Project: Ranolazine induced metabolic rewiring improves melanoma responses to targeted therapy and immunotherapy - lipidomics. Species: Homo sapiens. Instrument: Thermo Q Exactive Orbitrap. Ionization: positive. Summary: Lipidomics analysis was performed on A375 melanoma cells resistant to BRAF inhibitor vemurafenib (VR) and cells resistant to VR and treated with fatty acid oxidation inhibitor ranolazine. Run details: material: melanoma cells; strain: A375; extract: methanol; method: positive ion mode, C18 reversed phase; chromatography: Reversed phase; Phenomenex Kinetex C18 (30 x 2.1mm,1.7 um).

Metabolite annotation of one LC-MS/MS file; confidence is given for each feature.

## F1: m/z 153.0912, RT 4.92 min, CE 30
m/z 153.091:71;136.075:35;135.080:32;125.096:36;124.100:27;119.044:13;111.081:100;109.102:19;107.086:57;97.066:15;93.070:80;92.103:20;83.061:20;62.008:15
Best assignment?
Fragments: 135.080 C9H11O+, 125.096 C8H13O+, 111.081 C7H11O+, 109.102 C8H13+, 107.086 C8H11+, 93.070 C7H9+. The ion is C9H13O2+.

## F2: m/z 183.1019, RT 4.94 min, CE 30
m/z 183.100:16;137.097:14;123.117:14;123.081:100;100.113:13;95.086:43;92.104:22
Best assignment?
Assigned ions: 137.097 C9H13O+, 123.081 C8H11O+, 95.086 C7H11+. The ion is C10H15O3+.

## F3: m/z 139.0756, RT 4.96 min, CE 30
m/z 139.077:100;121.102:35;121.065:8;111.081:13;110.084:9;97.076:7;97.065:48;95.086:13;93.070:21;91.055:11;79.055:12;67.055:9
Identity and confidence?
The ion is C8H11O2+.
Candidates for C8H10O2 [M+H]+, with the chance of each: 2-Acetyl-3,5-dimethylfuran, CC(=O)c1oc(C)cc1C 0.05; 3-Acetyl-2,5-dimethylfuran, CC(=O)c1cc(C)oc1C 0.05; 1-(4,5-dimethylfuran-2-yl)ethanone, CC(=O)c1cc(C)c(C)o1 0.04; [(E)-hex-2-en-4-ynyl] acetate, CC#CC=CCOC(C)=O 0.03; not listed 0.83

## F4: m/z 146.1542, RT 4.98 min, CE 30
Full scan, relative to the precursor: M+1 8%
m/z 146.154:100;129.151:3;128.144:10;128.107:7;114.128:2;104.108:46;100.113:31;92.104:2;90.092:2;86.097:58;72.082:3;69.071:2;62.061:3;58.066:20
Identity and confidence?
Fragment formulas: 104.108 C5H14NO+, 100.113 C6H14N+, 86.097 C5H12N+. Ion C8H20NO+, likely [M+H]+ of C8H19NO; structure open. Class: Organonitrogen compounds.
Candidates for C8H19NO [M+H]+, with the chance of each: N-ethyl-N-propylpropan-1-amine oxide, CCC[N+]([O-])(CC)CCC 0.31; CCCC[N+](C)([O-])CCC (in silico) 0.06; not listed 0.63

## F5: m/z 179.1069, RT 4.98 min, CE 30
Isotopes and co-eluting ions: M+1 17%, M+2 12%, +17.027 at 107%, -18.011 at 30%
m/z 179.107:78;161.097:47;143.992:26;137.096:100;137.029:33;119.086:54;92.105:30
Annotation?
Fragment formulas: 161.097 C11H13O+, 137.096 C9H13O+, 119.086 C9H11+. The ion is C11H15O2+.
